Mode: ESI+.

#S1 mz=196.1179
≤ 8 %: 83.0497 [C5H7O+] 146.0813 111.0442
8–33 %: 85.0290 [C4H5O2+] 129.0547 [C6H9O3+ (loss of CH9NO2)] 99.0445 [C5H7O2+ (loss of C2H11NO3)] 164.0567 147.0652 [C6H11O4+ (loss of CH7NO)] 97.0289 [C5H5O2+ (loss of C2H13NO3)] 115.0392 [C5H7O3+ (loss of C2H11NO2)] 101.0601 [C5H9O2+ (loss of C2H9NO3)]
> 33 %: 87.0446 [C4H7O2+] 75.0447 [C3H7O2+]
Interpretation: C7H18NO5+; most likely C7H14O5 as [M+NH4]+. No structure assigned. Likely class: Organooxygen compounds. RT = 0.9 min.
Ranked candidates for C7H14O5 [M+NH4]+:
- 2-(dimethoxymethyl)oxolane-3,4-diol, COC(OC)C1OCC(O)C1O 0.04
- 5-(hydroxymethyl)-2,4-dimethoxyoxolan-3-ol, COC1OC(CO)C(OC)C1O 0.03
- 2-(hydroxymethyl)-4,5-dimethoxyoxolan-3-ol, COC1OC(CO)C(O)C1OC 0.03
- other 0.90

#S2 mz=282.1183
8–33 %: 264.0838 236.1286 115.0392 [C5H7O3+] 264.1237 205.0710 [C8H13O6+ (loss of C2H7NO2)] 229.0707 [C10H13O6+ (loss of 2 H2O + NH3)] 197.0453 [C9H9O5+ (loss of CH11NO3)] 109.0288 [C6H5O2+] 99.0444 [C5H7O2+] 81.0340 [C5H5O+] 151.0753 [C9H11O2+] 139.0388 [C7H7O3+] 197.0812 250.1281 169.0495 [C8H9O4+] 125.0237 [C6H5O3+] 215.0552 [C9H11O6+ (loss of CH9NO2)] 85.0288 [C4H5O2+] 265.1188 111.0446 [C6H7O2+] 190.0862 98.0605 233.0662 [C9H13O7+ (loss of CH7NO)] 236.0925 80.0501
> 33 %: 127.0391 [C6H7O3+] 187.0602 [C8H11O5+ (loss of C2H9NO3)] 97.0289 [C5H5O2+]
Interpretation: C10H20NO8+; most likely C10H16O8 as [M+NH4]+. No structure assigned. RT = 0.9 min

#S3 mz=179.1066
≤ 8 %: 87.0446 [C4H7O2+ (loss of C7H8)] 99.0445 [C5H7O2+ (loss of C6H8)] 164.0831 133.1012 85.0290 [C4H5O2+ (loss of C7H10)] 97.0288 [C5H5O2+ (loss of C6H10)] 75.0447 [C3H7O2+] 122.0728 137.0960 101.0601 [C5H9O2+ (loss of C6H6)] 95.0860 93.0704
8–33 %: 136.0883 [C9H12O+•]
> 33 %: 179.1065 [C11H15O2+ (precursor)] 161.0961 [C11H13O+ (loss of H2O)]
Interpretation: C11H15O2+; most likely C11H14O2 as [M+H]+. No structure assigned. RT = 0.9 min.
Ranked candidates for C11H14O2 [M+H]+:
- CC12CCC(=O)C=C1CCCC2=O 0.08
- 4,7a-dimethyl-2,3,6,7-tetrahydroindene-1,5-dione, CC1=C2CCC(=O)C2(C)CCC1=O 0.04
- 5-acetyl-4,6,6-trimethylcyclohexa-2,4-dien-1-one, CC(=O)C1=C(C)C=CC(=O)C1(C)C 0.03
- other 0.85

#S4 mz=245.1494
≤ 8 %: 203.1038 93.0706 [C7H9+] 83.0498 [C5H7O+] 95.0500 [C6H7O+] 168.0656 [C8H10NO3+ (loss of C3H11NO)] 138.0550 98.0604 [C5H8NO+] 187.1116 84.0451 [C4H6NO+] 137.0598 [C8H9O2+] 128.0711 [C6H10NO2+] 109.0650 [C7H9O+] 102.0554 [C4H8NO2+] 156.0659 [C7H10NO3+ (loss of C4H11NO)] 110.0603 [C6H8NO+] 153.0547 [C8H9O3+ (loss of C3H12N2O)] 81.0341 [C5H5O+] 124.0760 [C7H10NO+] 146.0816 [C6H12NO3+ (loss of C5H9NO)] 140.0711 [C7H10NO2+] 200.0910 [C9H14NO4+ (loss of C2H7N)]
8–33 %: 116.0711 [C5H10NO2+] 123.0806 126.0552 [C6H8NO2+] 111.0444 [C6H7O2+] 144.0654 [C6H10NO3+] 185.0970
> 33 %: 245.1505 [C11H21N2O4+ (precursor)]
Interpretation: Ion formula C11H21N2O4+; adduct and structure open. RT = 0.9 min

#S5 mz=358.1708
≤ 8 %: 109.0287 [C6H5O2+] 323.1148 340.1024 341.0919 81.0342 [C5H5O+] 141.0551 [C7H9O3+] 309.1194 341.1269
8–33 %: 129.0549 [C6H9O3+] 87.0446 [C4H7O2+] 111.0445 [C6H7O2+] 99.0445 [C5H7O2+] 83.0498 [C5H7O+] 177.0760 [C7H13O5+] 159.0652 [C7H11O4+] 101.0601 [C5H9O2+] 147.0648 [C6H11O4+] 91.0396 [C3H7O3+] 255.0860 [C12H15O6+] 358.1681 [C13H28NO10+ (precursor)] 115.0394 [C5H7O3+] 133.0495 [C5H9O4+]
> 33 %: 85.0290 [C4H5O2+] 75.0447 [C3H7O2+] 127.0391 [C6H7O3+] 145.0496 [C6H9O4+] 163.0602 [C6H11O5+] 97.0289 [C5H5O2+]
Interpretation: C13H28NO10+; most likely C13H24O10 as [M+NH4]+. No structure assigned. Likely class: Organooxygen compounds. RT = 0.9 min

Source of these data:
Source given for the study: environmental samples
Acquired on: Q Exactive
Preparation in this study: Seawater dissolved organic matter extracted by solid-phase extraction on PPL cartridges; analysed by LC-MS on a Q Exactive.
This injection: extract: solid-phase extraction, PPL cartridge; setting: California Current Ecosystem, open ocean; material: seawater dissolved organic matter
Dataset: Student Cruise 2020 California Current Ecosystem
Keywords: DOM, Ocean, CCE
